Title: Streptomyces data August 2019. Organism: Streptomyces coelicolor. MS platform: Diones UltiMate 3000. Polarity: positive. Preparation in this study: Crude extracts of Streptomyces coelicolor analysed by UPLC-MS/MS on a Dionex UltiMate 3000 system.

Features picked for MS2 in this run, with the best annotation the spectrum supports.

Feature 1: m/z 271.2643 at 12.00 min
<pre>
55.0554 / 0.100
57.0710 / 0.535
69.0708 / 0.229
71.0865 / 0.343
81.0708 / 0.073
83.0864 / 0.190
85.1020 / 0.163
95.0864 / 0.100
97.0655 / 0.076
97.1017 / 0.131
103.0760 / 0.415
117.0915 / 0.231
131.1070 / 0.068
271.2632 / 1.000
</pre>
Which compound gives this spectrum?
Likely formula C17H34O2 ([M+H]+, ion C17H35O2+). Confidence 0.99.
Chance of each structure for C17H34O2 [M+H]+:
Methyl hexadecanoate, CCCCCCCCCCCCCCCC(=O)OC (38%)
none of these (62%)
Peak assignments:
55.0554 C4H7+
57.0710 C4H9+
69.0708 C5H9+
71.0865 C5H11+
81.0708 C6H9+
83.0864 C6H11+
85.1020 C6H13+
95.0864 C7H11+
97.0655 C6H9O+
97.1017 C7H13+
103.0760 C5H11O2+
117.0915 C6H13O2+
131.1070 C7H15O2+
271.2632 C17H35O2+ precursor

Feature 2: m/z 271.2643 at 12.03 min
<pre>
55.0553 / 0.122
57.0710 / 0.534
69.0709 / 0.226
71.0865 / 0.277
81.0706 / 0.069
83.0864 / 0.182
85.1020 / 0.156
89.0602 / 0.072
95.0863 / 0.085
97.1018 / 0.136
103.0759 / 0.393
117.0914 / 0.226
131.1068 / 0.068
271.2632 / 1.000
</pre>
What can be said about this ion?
Likely formula C17H34O2 ([M+H]+, ion C17H35O2+). Likely class: Fatty Acyls. Confidence 0.99.
Chance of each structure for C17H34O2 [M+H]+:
Methyl hexadecanoate, CCCCCCCCCCCCCCCC(=O)OC (38%)
none of these (62%)
Peak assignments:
55.0553 C4H7+
57.0710 C4H9+
69.0709 C5H9+
71.0865 C5H11+
81.0706 C6H9+
83.0864 C6H11+
85.1020 C6H13+
95.0863 C7H11+
97.1018 C7H13+
103.0759 C5H11O2+
117.0914 C6H13O2+
131.1068 C7H15O2+
271.2632 C17H35O2+ precursor

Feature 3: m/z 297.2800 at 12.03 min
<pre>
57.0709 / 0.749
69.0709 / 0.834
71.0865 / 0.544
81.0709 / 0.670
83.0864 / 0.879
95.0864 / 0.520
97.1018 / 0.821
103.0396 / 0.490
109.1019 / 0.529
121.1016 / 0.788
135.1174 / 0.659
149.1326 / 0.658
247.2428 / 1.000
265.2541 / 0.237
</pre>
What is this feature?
Ion formula C19H37O2+; adduct and structure open. Likely class: Fatty Acyls. Confidence 1.00.
Peak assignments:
57.0709 C4H9+
69.0709 C5H9+
71.0865 C5H11+
81.0709 C6H9+
83.0864 C6H11+
95.0864 C7H11+
97.1018 C7H13+
109.1019 C8H13+
121.1016 C9H13+
135.1174 C10H15+
149.1326 C11H17+
247.2428 C18H31+ loss of CH6O2
265.2541 C18H33O+ loss of CH4O

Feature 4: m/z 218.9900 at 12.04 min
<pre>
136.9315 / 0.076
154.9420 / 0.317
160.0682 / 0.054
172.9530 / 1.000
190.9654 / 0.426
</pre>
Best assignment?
Unassigned.

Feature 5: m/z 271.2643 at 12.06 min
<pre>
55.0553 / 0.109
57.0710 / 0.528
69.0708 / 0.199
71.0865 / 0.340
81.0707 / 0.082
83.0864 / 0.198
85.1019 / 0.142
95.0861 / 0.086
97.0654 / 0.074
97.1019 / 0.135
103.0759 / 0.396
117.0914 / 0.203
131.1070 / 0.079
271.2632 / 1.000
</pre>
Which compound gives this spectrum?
Likely formula C17H34O2 ([M+H]+, ion C17H35O2+). Likely class: Fatty Acyls. Confidence 0.99.
Chance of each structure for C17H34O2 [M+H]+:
Methyl hexadecanoate, CCCCCCCCCCCCCCCC(=O)OC (38%)
none of these (62%)
Peak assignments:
55.0553 C4H7+
57.0710 C4H9+
69.0708 C5H9+
71.0865 C5H11+
81.0707 C6H9+
83.0864 C6H11+
85.1019 C6H13+
95.0861 C7H11+
97.0654 C6H9O+
97.1019 C7H13+
103.0759 C5H11O2+
117.0914 C6H13O2+
131.1070 C7H15O2+
271.2632 C17H35O2+ precursor

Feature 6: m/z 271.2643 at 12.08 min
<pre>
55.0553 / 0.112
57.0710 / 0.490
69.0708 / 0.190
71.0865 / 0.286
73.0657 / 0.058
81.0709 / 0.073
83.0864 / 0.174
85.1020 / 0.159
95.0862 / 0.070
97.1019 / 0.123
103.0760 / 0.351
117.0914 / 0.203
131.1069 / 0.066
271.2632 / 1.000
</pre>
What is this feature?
Likely formula C17H34O2 ([M+H]+, ion C17H35O2+). Confidence 0.99.
Chance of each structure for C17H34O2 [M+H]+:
Methyl hexadecanoate, CCCCCCCCCCCCCCCC(=O)OC (38%)
none of these (62%)
Peak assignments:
55.0553 C4H7+
57.0710 C4H9+
69.0708 C5H9+
71.0865 C5H11+
73.0657 C4H9O+
81.0709 C6H9+
83.0864 C6H11+
85.1020 C6H13+
95.0862 C7H11+
97.1019 C7H13+
103.0760 C5H11O2+
117.0914 C6H13O2+
131.1069 C7H15O2+
271.2632 C17H35O2+ precursor

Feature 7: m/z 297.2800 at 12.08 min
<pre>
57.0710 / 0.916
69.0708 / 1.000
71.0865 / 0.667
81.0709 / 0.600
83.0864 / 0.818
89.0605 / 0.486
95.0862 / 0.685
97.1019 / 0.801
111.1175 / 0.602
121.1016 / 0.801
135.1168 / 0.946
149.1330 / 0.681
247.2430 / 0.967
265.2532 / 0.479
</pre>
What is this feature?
Ion formula C19H37O2+; adduct and structure open. Confidence 1.00.
Peak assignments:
57.0710 C4H9+
69.0708 C5H9+
71.0865 C5H11+
81.0709 C6H9+
83.0864 C6H11+
95.0862 C7H11+
97.1019 C7H13+
111.1175 C8H15+
121.1016 C9H13+
135.1168 C10H15+
149.1330 C11H17+
247.2430 C18H31+ loss of CH6O2
265.2532 C18H33O+ loss of CH4O

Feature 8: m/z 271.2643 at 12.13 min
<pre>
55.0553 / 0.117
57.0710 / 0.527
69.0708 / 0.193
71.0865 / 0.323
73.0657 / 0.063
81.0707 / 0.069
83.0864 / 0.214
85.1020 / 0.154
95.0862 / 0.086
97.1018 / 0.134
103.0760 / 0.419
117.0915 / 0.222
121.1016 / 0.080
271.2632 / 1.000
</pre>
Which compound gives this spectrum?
Likely formula C17H34O2 ([M+H]+, ion C17H35O2+). Likely class: Fatty Acyls. Confidence 0.99.
Chance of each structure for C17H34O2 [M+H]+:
Methyl hexadecanoate, CCCCCCCCCCCCCCCC(=O)OC (38%)
none of these (62%)
Peak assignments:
55.0553 C4H7+
57.0710 C4H9+
69.0708 C5H9+
71.0865 C5H11+
73.0657 C4H9O+
81.0707 C6H9+
83.0864 C6H11+
85.1020 C6H13+
95.0862 C7H11+
97.1018 C7H13+
103.0760 C5H11O2+
117.0915 C6H13O2+
121.1016 C9H13+
271.2632 C17H35O2+ precursor

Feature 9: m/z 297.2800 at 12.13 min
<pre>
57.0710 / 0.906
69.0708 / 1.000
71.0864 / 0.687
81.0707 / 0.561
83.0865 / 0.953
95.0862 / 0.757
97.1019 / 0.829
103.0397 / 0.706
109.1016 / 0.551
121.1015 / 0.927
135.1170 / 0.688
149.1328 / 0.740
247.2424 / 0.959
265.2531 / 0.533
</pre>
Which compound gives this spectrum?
Ion formula C19H37O2+; adduct and structure open. Likely class: Fatty Acyls. Confidence 1.00.
Peak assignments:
57.0710 C4H9+
69.0708 C5H9+
71.0864 C5H11+
81.0707 C6H9+
83.0865 C6H11+
95.0862 C7H11+
97.1019 C7H13+
109.1016 C8H13+
121.1015 C9H13+
135.1170 C10H15+
149.1328 C11H17+
265.2531 C18H33O+ loss of CH4O

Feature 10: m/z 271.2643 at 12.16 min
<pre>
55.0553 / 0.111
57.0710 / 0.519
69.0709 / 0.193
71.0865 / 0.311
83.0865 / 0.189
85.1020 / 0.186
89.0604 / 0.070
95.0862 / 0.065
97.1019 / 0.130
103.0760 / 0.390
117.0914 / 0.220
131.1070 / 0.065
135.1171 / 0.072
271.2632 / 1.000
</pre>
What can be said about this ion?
Likely formula C17H34O2 ([M+H]+, ion C17H35O2+). Likely class: Fatty Acyls. Confidence 0.99.
Chance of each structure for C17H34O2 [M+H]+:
Methyl hexadecanoate, CCCCCCCCCCCCCCCC(=O)OC (38%)
none of these (62%)
Peak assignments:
55.0553 C4H7+
57.0710 C4H9+
69.0709 C5H9+
71.0865 C5H11+
83.0865 C6H11+
85.1020 C6H13+
95.0862 C7H11+
97.1019 C7H13+
103.0760 C5H11O2+
117.0914 C6H13O2+
131.1070 C7H15O2+
135.1171 C10H15+
271.2632 C17H35O2+ precursor

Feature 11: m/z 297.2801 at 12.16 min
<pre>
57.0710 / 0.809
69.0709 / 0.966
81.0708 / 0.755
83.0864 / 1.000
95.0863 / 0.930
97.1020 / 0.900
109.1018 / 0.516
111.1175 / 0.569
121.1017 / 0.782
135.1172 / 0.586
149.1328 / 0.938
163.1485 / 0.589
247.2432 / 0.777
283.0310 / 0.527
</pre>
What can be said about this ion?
Ion formula C19H37O2+; adduct and structure open. Confidence 1.00.
Peak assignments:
57.0710 C4H9+
69.0709 C5H9+
81.0708 C6H9+
83.0864 C6H11+
95.0863 C7H11+
97.1020 C7H13+
109.1018 C8H13+
111.1175 C8H15+
121.1017 C9H13+
135.1172 C10H15+
149.1328 C11H17+
163.1485 C12H19+
247.2432 C18H31+ loss of CH6O2

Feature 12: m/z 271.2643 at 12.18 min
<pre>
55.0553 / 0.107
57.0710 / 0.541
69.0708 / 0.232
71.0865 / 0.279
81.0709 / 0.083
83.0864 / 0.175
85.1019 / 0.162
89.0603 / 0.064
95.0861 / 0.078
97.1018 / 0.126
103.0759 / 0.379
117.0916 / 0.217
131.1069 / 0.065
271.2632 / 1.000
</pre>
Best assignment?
Likely formula C17H34O2 ([M+H]+, ion C17H35O2+). Likely class: Fatty Acyls. Confidence 0.99.
Chance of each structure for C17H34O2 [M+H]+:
Methyl hexadecanoate, CCCCCCCCCCCCCCCC(=O)OC (38%)
none of these (62%)
Peak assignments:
55.0553 C4H7+
57.0710 C4H9+
69.0708 C5H9+
71.0865 C5H11+
81.0709 C6H9+
83.0864 C6H11+
85.1019 C6H13+
95.0861 C7H11+
97.1018 C7H13+
103.0759 C5H11O2+
117.0916 C6H13O2+
131.1069 C7H15O2+
271.2632 C17H35O2+ precursor

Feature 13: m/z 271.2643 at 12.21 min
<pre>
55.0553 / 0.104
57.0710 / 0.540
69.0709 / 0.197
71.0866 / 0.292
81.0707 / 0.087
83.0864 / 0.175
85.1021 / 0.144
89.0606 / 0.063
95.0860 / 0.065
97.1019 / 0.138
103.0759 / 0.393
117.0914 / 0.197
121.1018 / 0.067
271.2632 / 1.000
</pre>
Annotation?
Likely formula C17H34O2 ([M+H]+, ion C17H35O2+). Confidence 0.99.
Chance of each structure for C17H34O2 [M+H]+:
Methyl hexadecanoate, CCCCCCCCCCCCCCCC(=O)OC (38%)
none of these (62%)
Peak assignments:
55.0553 C4H7+
57.0710 C4H9+
69.0709 C5H9+
71.0866 C5H11+
81.0707 C6H9+
83.0864 C6H11+
85.1021 C6H13+
95.0860 C7H11+
97.1019 C7H13+
103.0759 C5H11O2+
117.0914 C6H13O2+
121.1018 C9H13+
271.2632 C17H35O2+ precursor

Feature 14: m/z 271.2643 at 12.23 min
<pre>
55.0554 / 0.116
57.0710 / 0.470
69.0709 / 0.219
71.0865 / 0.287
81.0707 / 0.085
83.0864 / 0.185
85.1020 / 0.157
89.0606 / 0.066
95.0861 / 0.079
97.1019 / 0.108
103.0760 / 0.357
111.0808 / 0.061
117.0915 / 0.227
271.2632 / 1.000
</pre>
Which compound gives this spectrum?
Likely formula C17H34O2 ([M+H]+, ion C17H35O2+). Likely class: Fatty Acyls. Confidence 0.99.
Chance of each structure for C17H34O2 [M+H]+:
Methyl hexadecanoate, CCCCCCCCCCCCCCCC(=O)OC (38%)
none of these (62%)
Peak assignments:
55.0554 C4H7+
57.0710 C4H9+
69.0709 C5H9+
71.0865 C5H11+
81.0707 C6H9+
83.0864 C6H11+
85.1020 C6H13+
95.0861 C7H11+
97.1019 C7H13+
103.0760 C5H11O2+
111.0808 C7H11O+
117.0915 C6H13O2+
271.2632 C17H35O2+ precursor

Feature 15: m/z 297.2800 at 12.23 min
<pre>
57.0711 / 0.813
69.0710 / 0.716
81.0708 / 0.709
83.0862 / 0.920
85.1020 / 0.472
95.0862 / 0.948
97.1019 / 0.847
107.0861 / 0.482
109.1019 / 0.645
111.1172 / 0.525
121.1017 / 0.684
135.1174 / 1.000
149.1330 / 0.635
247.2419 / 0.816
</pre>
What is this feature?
Ion formula C19H37O2+; adduct and structure open. Likely class: Fatty Acyls. Confidence 1.00.
Peak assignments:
57.0711 C4H9+
69.0710 C5H9+
81.0708 C6H9+
83.0862 C6H11+
85.1020 C6H13+
95.0862 C7H11+
97.1019 C7H13+
107.0861 C8H11+
109.1019 C8H13+
111.1172 C8H15+
121.1017 C9H13+
135.1174 C10H15+
149.1330 C11H17+

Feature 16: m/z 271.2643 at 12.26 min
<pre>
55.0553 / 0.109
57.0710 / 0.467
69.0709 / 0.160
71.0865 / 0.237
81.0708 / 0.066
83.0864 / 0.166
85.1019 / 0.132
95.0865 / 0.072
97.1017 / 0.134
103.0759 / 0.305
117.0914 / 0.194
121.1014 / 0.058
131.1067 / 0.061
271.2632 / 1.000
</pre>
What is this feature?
Likely formula C17H34O2 ([M+H]+, ion C17H35O2+). Likely class: Fatty Acyls. Confidence 0.99.
Chance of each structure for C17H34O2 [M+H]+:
Methyl hexadecanoate, CCCCCCCCCCCCCCCC(=O)OC (38%)
none of these (62%)
Peak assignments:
55.0553 C4H7+
57.0710 C4H9+
69.0709 C5H9+
71.0865 C5H11+
81.0708 C6H9+
83.0864 C6H11+
85.1019 C6H13+
95.0865 C7H11+
97.1017 C7H13+
103.0759 C5H11O2+
117.0914 C6H13O2+
121.1014 C9H13+
131.1067 C7H15O2+
271.2632 C17H35O2+ precursor

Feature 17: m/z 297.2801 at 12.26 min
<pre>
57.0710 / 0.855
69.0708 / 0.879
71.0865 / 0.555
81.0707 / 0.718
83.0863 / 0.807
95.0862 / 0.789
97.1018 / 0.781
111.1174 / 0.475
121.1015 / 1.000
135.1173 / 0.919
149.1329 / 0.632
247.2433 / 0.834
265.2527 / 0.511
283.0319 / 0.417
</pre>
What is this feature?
Ion formula C19H37O2+; adduct and structure open. Likely class: Fatty Acyls. Confidence 1.00.
Peak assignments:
57.0710 C4H9+
69.0708 C5H9+
71.0865 C5H11+
81.0707 C6H9+
83.0863 C6H11+
95.0862 C7H11+
97.1018 C7H13+
111.1174 C8H15+
121.1015 C9H13+
135.1173 C10H15+
149.1329 C11H17+
247.2433 C18H31+ loss of CH6O2

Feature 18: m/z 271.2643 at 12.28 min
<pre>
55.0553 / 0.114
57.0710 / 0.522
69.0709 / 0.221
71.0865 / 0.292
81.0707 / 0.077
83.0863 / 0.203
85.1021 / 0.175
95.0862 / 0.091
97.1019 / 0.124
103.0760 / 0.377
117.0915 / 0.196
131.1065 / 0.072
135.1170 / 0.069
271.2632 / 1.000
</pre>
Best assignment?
Likely formula C17H34O2 ([M+H]+, ion C17H35O2+). Likely class: Fatty Acyls. Confidence 0.99.
Chance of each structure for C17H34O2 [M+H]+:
Methyl hexadecanoate, CCCCCCCCCCCCCCCC(=O)OC (38%)
none of these (62%)
Peak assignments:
55.0553 C4H7+
57.0710 C4H9+
69.0709 C5H9+
71.0865 C5H11+
81.0707 C6H9+
83.0863 C6H11+
85.1021 C6H13+
95.0862 C7H11+
97.1019 C7H13+
103.0760 C5H11O2+
117.0915 C6H13O2+
131.1065 C7H15O2+
135.1170 C10H15+
271.2632 C17H35O2+ precursor

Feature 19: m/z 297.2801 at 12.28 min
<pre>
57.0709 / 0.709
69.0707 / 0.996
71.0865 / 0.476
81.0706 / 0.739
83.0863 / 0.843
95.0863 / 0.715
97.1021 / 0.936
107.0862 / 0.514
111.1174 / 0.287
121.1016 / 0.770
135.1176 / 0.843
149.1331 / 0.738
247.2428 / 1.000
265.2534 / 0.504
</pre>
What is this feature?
Ion formula C19H37O2+; adduct and structure open. Confidence 1.00.
Peak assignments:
57.0709 C4H9+
69.0707 C5H9+
71.0865 C5H11+
81.0706 C6H9+
83.0863 C6H11+
95.0863 C7H11+
97.1021 C7H13+
107.0862 C8H11+
111.1174 C8H15+
121.1016 C9H13+
135.1176 C10H15+
149.1331 C11H17+
247.2428 C18H31+ loss of CH6O2
265.2534 C18H33O+ loss of CH4O

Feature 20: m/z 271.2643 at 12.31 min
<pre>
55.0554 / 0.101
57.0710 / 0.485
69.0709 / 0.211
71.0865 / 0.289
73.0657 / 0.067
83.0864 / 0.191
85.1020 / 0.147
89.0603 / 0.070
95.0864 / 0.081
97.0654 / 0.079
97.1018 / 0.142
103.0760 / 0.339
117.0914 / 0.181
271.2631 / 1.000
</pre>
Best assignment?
Likely formula C17H34O2 ([M+H]+, ion C17H35O2+). Likely class: Fatty Acyls. Confidence 0.99.
Chance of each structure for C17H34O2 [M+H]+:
Methyl hexadecanoate, CCCCCCCCCCCCCCCC(=O)OC (38%)
none of these (62%)
Peak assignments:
55.0554 C4H7+
57.0710 C4H9+
69.0709 C5H9+
71.0865 C5H11+
73.0657 C4H9O+
83.0864 C6H11+
85.1020 C6H13+
95.0864 C7H11+
97.0654 C6H9O+
97.1018 C7H13+
103.0760 C5H11O2+
117.0914 C6H13O2+
271.2631 C17H35O2+ precursor

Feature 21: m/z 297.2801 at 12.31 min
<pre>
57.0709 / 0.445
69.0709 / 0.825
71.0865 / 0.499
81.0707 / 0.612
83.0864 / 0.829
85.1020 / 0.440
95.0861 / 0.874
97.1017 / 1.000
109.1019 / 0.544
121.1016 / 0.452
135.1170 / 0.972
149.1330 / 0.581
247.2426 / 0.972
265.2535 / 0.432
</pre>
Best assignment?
Ion formula C19H37O2+; adduct and structure open. Likely class: Fatty Acyls. Confidence 1.00.
Peak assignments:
57.0709 C4H9+
69.0709 C5H9+
71.0865 C5H11+
81.0707 C6H9+
83.0864 C6H11+
85.1020 C6H13+
95.0861 C7H11+
97.1017 C7H13+
109.1019 C8H13+
121.1016 C9H13+
135.1170 C10H15+
149.1330 C11H17+
247.2426 C18H31+ loss of CH6O2
265.2535 C18H33O+ loss of CH4O

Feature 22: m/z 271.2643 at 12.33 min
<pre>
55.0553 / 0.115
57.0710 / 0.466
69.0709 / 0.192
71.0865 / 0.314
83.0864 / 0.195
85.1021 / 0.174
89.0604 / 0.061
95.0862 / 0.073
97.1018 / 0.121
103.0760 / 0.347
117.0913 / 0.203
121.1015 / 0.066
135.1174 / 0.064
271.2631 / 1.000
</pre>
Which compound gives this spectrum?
Likely formula C17H34O2 ([M+H]+, ion C17H35O2+). Likely class: Fatty Acyls. Confidence 0.99.
Chance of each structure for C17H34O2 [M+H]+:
Methyl hexadecanoate, CCCCCCCCCCCCCCCC(=O)OC (38%)
none of these (62%)
Peak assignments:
55.0553 C4H7+
57.0710 C4H9+
69.0709 C5H9+
71.0865 C5H11+
83.0864 C6H11+
85.1021 C6H13+
95.0862 C7H11+
97.1018 C7H13+
103.0760 C5H11O2+
117.0913 C6H13O2+
121.1015 C9H13+
135.1174 C10H15+
271.2631 C17H35O2+ precursor

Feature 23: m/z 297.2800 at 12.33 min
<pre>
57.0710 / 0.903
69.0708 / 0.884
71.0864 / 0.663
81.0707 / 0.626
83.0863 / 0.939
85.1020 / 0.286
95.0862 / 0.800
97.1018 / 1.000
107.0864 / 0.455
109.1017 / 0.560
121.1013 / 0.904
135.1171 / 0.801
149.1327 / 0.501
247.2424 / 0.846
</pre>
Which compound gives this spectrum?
Ion formula C19H37O2+; adduct and structure open. Confidence 1.00.
Peak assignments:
57.0710 C4H9+
69.0708 C5H9+
71.0864 C5H11+
81.0707 C6H9+
83.0863 C6H11+
85.1020 C6H13+
95.0862 C7H11+
97.1018 C7H13+
107.0864 C8H11+
109.1017 C8H13+
121.1013 C9H13+
135.1171 C10H15+
149.1327 C11H17+

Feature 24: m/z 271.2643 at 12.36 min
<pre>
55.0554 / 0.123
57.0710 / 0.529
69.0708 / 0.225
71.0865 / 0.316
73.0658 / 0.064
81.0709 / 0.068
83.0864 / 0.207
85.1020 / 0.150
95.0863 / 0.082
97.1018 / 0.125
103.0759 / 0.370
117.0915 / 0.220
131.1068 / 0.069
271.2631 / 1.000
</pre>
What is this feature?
Likely formula C17H34O2 ([M+H]+, ion C17H35O2+). Likely class: Fatty Acyls. Confidence 0.99.
Chance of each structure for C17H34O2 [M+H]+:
Methyl hexadecanoate, CCCCCCCCCCCCCCCC(=O)OC (38%)
none of these (62%)
Peak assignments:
55.0554 C4H7+
57.0710 C4H9+
69.0708 C5H9+
71.0865 C5H11+
73.0658 C4H9O+
81.0709 C6H9+
83.0864 C6H11+
85.1020 C6H13+
95.0863 C7H11+
97.1018 C7H13+
103.0759 C5H11O2+
117.0915 C6H13O2+
131.1068 C7H15O2+
271.2631 C17H35O2+ precursor

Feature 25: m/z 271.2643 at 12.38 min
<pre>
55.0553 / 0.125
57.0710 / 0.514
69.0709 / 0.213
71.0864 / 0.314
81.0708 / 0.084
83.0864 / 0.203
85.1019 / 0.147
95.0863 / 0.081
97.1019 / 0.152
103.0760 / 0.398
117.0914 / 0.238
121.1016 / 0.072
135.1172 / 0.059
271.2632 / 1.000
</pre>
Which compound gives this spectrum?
Likely formula C17H34O2 ([M+H]+, ion C17H35O2+). Likely class: Fatty Acyls. Confidence 0.99.
Chance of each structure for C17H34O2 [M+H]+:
Methyl hexadecanoate, CCCCCCCCCCCCCCCC(=O)OC (38%)
none of these (62%)
Peak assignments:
55.0553 C4H7+
57.0710 C4H9+
69.0709 C5H9+
71.0864 C5H11+
81.0708 C6H9+
83.0864 C6H11+
85.1019 C6H13+
95.0863 C7H11+
97.1019 C7H13+
103.0760 C5H11O2+
117.0914 C6H13O2+
121.1016 C9H13+
135.1172 C10H15+
271.2632 C17H35O2+ precursor

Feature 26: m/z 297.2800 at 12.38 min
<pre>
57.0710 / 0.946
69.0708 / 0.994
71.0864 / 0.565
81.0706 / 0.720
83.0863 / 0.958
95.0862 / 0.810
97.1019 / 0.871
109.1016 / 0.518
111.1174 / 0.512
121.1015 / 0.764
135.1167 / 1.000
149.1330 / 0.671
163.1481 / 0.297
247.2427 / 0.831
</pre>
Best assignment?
Ion formula C19H37O2+; adduct and structure open. Confidence 1.00.
Peak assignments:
57.0710 C4H9+
69.0708 C5H9+
71.0864 C5H11+
81.0706 C6H9+
83.0863 C6H11+
95.0862 C7H11+
97.1019 C7H13+
109.1016 C8H13+
111.1174 C8H15+
121.1015 C9H13+
135.1167 C10H15+
149.1330 C11H17+
247.2427 C18H31+ loss of CH6O2

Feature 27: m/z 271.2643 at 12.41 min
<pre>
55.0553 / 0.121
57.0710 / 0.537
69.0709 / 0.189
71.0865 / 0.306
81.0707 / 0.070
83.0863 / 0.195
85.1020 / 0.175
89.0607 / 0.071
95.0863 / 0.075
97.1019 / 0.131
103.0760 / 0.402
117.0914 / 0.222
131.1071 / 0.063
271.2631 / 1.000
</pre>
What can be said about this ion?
Likely formula C17H34O2 ([M+H]+, ion C17H35O2+). Confidence 0.99.
Chance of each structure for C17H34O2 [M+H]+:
Methyl hexadecanoate, CCCCCCCCCCCCCCCC(=O)OC (38%)
none of these (62%)
Peak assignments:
55.0553 C4H7+
57.0710 C4H9+
69.0709 C5H9+
71.0865 C5H11+
81.0707 C6H9+
83.0863 C6H11+
85.1020 C6H13+
95.0863 C7H11+
97.1019 C7H13+
103.0760 C5H11O2+
117.0914 C6H13O2+
131.1071 C7H15O2+
271.2631 C17H35O2+ precursor

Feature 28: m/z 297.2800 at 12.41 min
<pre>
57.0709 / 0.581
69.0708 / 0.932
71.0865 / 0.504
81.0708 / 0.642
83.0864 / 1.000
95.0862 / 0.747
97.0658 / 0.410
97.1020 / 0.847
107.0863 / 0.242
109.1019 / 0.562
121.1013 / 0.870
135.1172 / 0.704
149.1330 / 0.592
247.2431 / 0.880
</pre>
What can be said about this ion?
Ion formula C19H37O2+; adduct and structure open. Likely class: Fatty Acyls. Confidence 1.00.
Peak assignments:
57.0709 C4H9+
69.0708 C5H9+
71.0865 C5H11+
81.0708 C6H9+
83.0864 C6H11+
95.0862 C7H11+
97.0658 C6H9O+
97.1020 C7H13+
107.0863 C8H11+
109.1019 C8H13+
121.1013 C9H13+
135.1172 C10H15+
149.1330 C11H17+
247.2431 C18H31+ loss of CH6O2

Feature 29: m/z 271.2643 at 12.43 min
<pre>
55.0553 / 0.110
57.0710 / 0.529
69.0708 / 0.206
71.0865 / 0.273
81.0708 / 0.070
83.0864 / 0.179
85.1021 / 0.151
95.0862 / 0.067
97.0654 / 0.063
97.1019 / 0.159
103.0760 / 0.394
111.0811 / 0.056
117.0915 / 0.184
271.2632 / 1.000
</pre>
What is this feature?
Likely formula C17H34O2 ([M+H]+, ion C17H35O2+). Likely class: Fatty Acyls. Confidence 0.99.
Chance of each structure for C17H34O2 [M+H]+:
Methyl hexadecanoate, CCCCCCCCCCCCCCCC(=O)OC (38%)
none of these (62%)
Peak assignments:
55.0553 C4H7+
57.0710 C4H9+
69.0708 C5H9+
71.0865 C5H11+
81.0708 C6H9+
83.0864 C6H11+
85.1021 C6H13+
95.0862 C7H11+
97.0654 C6H9O+
97.1019 C7H13+
103.0760 C5H11O2+
111.0811 C7H11O+
117.0915 C6H13O2+
271.2632 C17H35O2+ precursor

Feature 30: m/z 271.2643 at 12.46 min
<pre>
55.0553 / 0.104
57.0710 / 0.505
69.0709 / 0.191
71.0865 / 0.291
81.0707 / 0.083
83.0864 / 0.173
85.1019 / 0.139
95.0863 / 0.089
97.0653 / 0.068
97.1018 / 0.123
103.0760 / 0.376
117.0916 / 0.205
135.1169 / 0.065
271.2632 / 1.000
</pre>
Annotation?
Likely formula C17H34O2 ([M+H]+, ion C17H35O2+). Likely class: Fatty Acyls. Confidence 0.99.
Chance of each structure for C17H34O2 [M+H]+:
Methyl hexadecanoate, CCCCCCCCCCCCCCCC(=O)OC (38%)
none of these (62%)
Peak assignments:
55.0553 C4H7+
57.0710 C4H9+
69.0709 C5H9+
71.0865 C5H11+
81.0707 C6H9+
83.0864 C6H11+
85.1019 C6H13+
95.0863 C7H11+
97.0653 C6H9O+
97.1018 C7H13+
103.0760 C5H11O2+
117.0916 C6H13O2+
135.1169 C10H15+
271.2632 C17H35O2+ precursor
